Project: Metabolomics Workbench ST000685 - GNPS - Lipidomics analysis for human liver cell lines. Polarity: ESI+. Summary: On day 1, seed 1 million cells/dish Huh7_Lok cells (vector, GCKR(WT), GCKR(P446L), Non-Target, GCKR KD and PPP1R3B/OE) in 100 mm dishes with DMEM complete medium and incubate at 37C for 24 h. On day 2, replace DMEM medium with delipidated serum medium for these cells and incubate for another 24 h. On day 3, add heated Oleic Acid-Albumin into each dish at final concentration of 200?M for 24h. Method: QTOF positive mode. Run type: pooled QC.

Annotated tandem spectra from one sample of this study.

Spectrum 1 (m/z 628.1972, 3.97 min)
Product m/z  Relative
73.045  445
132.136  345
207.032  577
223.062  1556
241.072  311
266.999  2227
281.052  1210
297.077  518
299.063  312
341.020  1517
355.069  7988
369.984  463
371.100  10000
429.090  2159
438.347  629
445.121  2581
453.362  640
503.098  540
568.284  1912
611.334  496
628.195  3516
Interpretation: Unknown.

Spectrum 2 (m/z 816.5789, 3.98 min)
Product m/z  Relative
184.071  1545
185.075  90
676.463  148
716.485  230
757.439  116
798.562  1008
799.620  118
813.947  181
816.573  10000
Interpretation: No annotation.

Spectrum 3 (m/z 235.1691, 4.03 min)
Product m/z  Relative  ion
57.072  1176
179.105  1716  C11H15O2+ (C4H8 lost)
218.114  138
235.169  10000  C15H23O2+ precursor
Interpretation: C15H23O2+; most likely C15H22O2 as [M+H]+. No structure assigned. Estimated probability 0.94.
Candidates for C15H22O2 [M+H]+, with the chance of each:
  3,5-Ditert-butyl-4-hydroxybenzaldehyde, CC(C)(C)c1cc(C=O)cc(C(C)(C)C)c1O, p=44%
  3,5-Di-tert-butylsalicylaldehyde, CC(C)(C)c1cc(C=O)c(O)c(C(C)(C)C)c1, p=15%
  [2,6-di(butan-2-yl)phenyl] formate, CCC(C)c1cccc(C(C)CC)c1OC=O, p=6%
  none of these, p=35%

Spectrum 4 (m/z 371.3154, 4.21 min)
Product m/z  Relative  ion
55.056  331
57.071  513
71.086  618  C5H11+
83.050  435  C5H7O+
101.059  1865  C5H9O2+
111.044  2256  C6H7O2+
129.054  10000  C6H9O3+
147.064  3169  C6H11O4+
241.178  2068
259.190  2954  C14H27O4+
371.315  5244  C22H43O4+ precursor
Interpretation: The ion is C22H43O4+. Class: Fatty Acyls. Estimated probability 1.00.

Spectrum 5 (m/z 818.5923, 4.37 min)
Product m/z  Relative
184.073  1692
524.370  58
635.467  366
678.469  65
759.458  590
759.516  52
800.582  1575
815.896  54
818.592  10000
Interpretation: No confident match or formula.

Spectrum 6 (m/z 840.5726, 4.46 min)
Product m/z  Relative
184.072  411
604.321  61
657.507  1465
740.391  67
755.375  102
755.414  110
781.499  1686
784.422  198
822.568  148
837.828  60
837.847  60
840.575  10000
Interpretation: Unknown.

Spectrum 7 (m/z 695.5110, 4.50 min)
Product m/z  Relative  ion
146.981  93
512.443  2288
636.436  2881  C34H64NNaO6P+ (C3H9N lost)
695.510  10000  C37H73N2NaO6P+ precursor
Interpretation: Lipid SM 32:2;O2 (C37H73N2O6P, [M+Na]+); chains and positions are not fixed. Estimated probability 0.95.

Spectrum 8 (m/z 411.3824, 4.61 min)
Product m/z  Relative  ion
57.071  311
67.056  916
81.070  414  C6H9+
109.101  7891  C8H13+
127.111  1879  C8H15O+
267.268  583  C18H35O+
379.354  254
393.373  2000  C26H49O2+ (H2O lost)
411.383  10000  C26H51O3+ precursor
Interpretation: The ion is C26H51O3+. Class: Fatty Acyls. Estimated probability 1.00.

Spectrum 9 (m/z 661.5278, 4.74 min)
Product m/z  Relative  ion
184.073  8008  C5H15NO4P+
661.529  10000  C36H74N2O6P+ precursor
Interpretation: C36H74N2O6P+; most likely C36H73N2O6P as [M+H]+. No structure assigned. Class: Sphingolipids. Estimated probability 0.99.

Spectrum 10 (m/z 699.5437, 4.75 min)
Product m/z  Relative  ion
124.999  173
184.072  5361  C5H15NO4P+
519.495  237
579.536  197
699.544  10000  C39H76N2O6P+ precursor
Interpretation: sphingomyelin; SM 34:3;O2; C39H75N2O6P; [M+H]+.

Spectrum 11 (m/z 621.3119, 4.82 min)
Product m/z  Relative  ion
215.142  260  C15H19O+
223.051  718  C11H12O3P+
243.174  107
271.206  619  C19H27O+
279.115  785
335.178  826
397.061  215  C17H19O7P2+
433.155  340  C19H31O7P2+
453.124  1098  C21H27O7P2+
509.187  3464  C25H35O7P2+
565.249  2247  C29H43O7P2+ (C4H8 lost)
621.312  10000  C33H51O7P2+ precursor
Interpretation: C33H51O7P2+; most likely C33H50O7P2 as [M+H]+. No structure assigned. Estimated probability 0.95.
Candidates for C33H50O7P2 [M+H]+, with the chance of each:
  CC(C)(C)c1ccc(OP2OCC3(CO2)COP(=O)(Oc2ccc(C(C)(C)C)cc2C(C)(C)C)OC3)c(C(C)(C)C)c1, p=30%
  CC(C)(C)c1ccc(OP2(=O)OCC3(CO2)COP(=O)(c2ccc(C(C)(C)C)cc2C(C)(C)C)OC3)c(C(C)(C)C)c1 (in silico), p=4%
  none of these, p=66%

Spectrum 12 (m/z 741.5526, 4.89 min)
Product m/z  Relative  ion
184.073  122
558.487  1619
682.479  2524  C36H70NNaO7P+ (C3H9N lost)
741.554  10000  C39H79N2NaO7P+ precursor
Interpretation: C39H79N2NaO7P+; most likely C39H79N2O7P as [M+Na]+. No structure assigned. Class: Sphingolipids. Estimated probability 0.96.

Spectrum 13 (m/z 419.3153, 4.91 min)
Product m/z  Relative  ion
57.072  1115
71.086  1782  C5H11+
85.102  1132  C6H13+
127.147  1631  C9H19+
149.023  10000  C8H5O3+
275.164  2350  C17H23O3+
293.175  795  C17H25O4+
342.184  443
419.317  5811  C26H43O4+ precursor
Interpretation: The ion is C26H43O4+. Estimated probability 0.99.

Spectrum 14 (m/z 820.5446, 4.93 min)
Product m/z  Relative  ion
637.480  1378
761.472  2515  C41H71NaO9P+ (C3H9N lost)
820.547  10000  C44H80NNaO9P+ precursor
Interpretation: C44H80NNaO9P+; most likely C44H80NO9P as [M+Na]+. No structure assigned. Class: Glycerophospholipids. Estimated probability 0.92.

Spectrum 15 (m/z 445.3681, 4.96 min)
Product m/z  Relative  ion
137.059  660  C8H9O2+
139.075  349  C8H11O2+
151.075  328  C9H11O2+
165.090  297  C10H13O2+
175.111  171  C12H15O+
177.091  273  C11H13O2+
189.127  206  C13H17O+
193.122  267  C12H17O2+
203.143  194  C14H19O+
207.137  331  C13H19O2+
221.153  238  C14H21O2+
235.168  240  C15H23O2+
249.186  292  C16H25O2+
263.201  281  C17H27O2+
277.215  203  C18H29O2+
289.289  199  C21H37+
291.231  258  C19H31O2+
305.210  168  C19H29O3+
307.301  248  C21H39O+
319.264  169  C21H35O2+
333.243  176  C21H33O3+
347.297  183
385.347  1160  C27H45O+ (C2H4O2 lost)
399.363  1013  C28H47O+ (CH2O2 lost)
403.357  1310  C27H47O2+ (C2H2O lost)
417.374  1974  C28H49O2+ (CO lost)
427.358  1406  C29H47O2+ (H2O lost)
445.368  10000  C29H49O3+ precursor
Interpretation: The ion is C29H49O3+. Estimated probability 0.97.

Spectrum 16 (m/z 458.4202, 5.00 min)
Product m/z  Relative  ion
57.073  74
88.112  62  C5H14N+
98.097  94  C6H12N+
156.138  339  C9H18NO+
156.154  52
174.148  1475  C9H20NO2+
324.268  95
325.309  1309  C21H41O2+
398.298  144
440.407  196  C27H54NO3+ (H2O lost)
441.323  72
458.421  10000  C27H56NO4+ precursor
Interpretation: C27H56NO4+; most likely C27H55NO4 as [M+H]+. No structure assigned. Class: Fatty Acyls. Estimated probability 0.93.
Candidates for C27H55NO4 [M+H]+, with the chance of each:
  CCCCCCCCCCCCCCCCCC(=O)OC(C)CN(CC(C)O)CC(C)O (in silico), p=10%
  none of these, p=90%

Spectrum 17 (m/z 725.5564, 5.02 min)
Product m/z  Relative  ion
184.072  3467  C5H15NO4P+
541.412  135
542.493  286  C36H64NO2+
643.314  275
666.411  224
666.485  299  C38H69NO6P+ (C3H9N lost)
707.556  113
708.428  154
725.560  10000  C41H78N2O6P+ precursor
Interpretation: Lipid SM 36:4;O2 (C41H77N2O6P, [M+H]+); chains and positions are not fixed. Estimated probability 0.92.

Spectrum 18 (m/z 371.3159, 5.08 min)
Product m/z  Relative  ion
59.064  654
69.071  531  C5H9+
71.086  1615  C5H11+
83.049  388
88.111  1498
101.059  1819  C5H9O2+
111.043  1874  C6H7O2+
129.054  10000  C6H9O3+
147.063  2969
241.177  1323
259.190  856  C14H27O4+
266.999  696
355.073  401
355.219  1203
371.316  5539  C22H43O4+ precursor
Interpretation: C22H43O4+; most likely C22H42O4 as [M+H]+. No structure assigned. Class: Fatty Acyls. Estimated probability 0.95.
Candidates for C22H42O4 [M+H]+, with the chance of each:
  Di(2-ethylhexyl) adipate, CCCCC(CC)COC(=O)CCCCC(=O)OCC(CC)CCCC, p=30%
  bis(2,2,4-trimethylpentyl) hexanedioate, CC(C)CC(C)(C)COC(=O)CCCCC(=O)OCC(C)(C)CC(C)C, p=5%
  Dioctyl adipate, CCCCCCCCOC(=O)CCCCC(=O)OCCCCCCCC, p=4%
  none of these, p=61%

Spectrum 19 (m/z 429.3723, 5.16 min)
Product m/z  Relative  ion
137.096  301
163.108  524
165.089  10000  C10H13O2+
177.093  302
191.105  323
205.124  1554
310.282  329
429.373  7974  C29H49O2+ precursor
Interpretation: The ion is C29H49O2+. Class: Prenol lipids. Estimated probability 0.98.

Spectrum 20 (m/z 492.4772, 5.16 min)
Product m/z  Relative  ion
102.129  195
224.235  570
236.236  4075  C16H30N+
251.047  371
252.269  270  C17H34N+
254.246  625  C16H32NO+
264.269  3787  C18H34N+
282.276  469
282.298  164
307.109  298
363.178  545
419.232  300
462.468  378  C31H60NO+ (CH2O lost)
474.467  1324  C32H60NO+ (H2O lost)
475.298  867
490.763  173
492.477  10000  C32H62NO2+ precursor
Interpretation: The ion is best explained as C32H62NO2+.
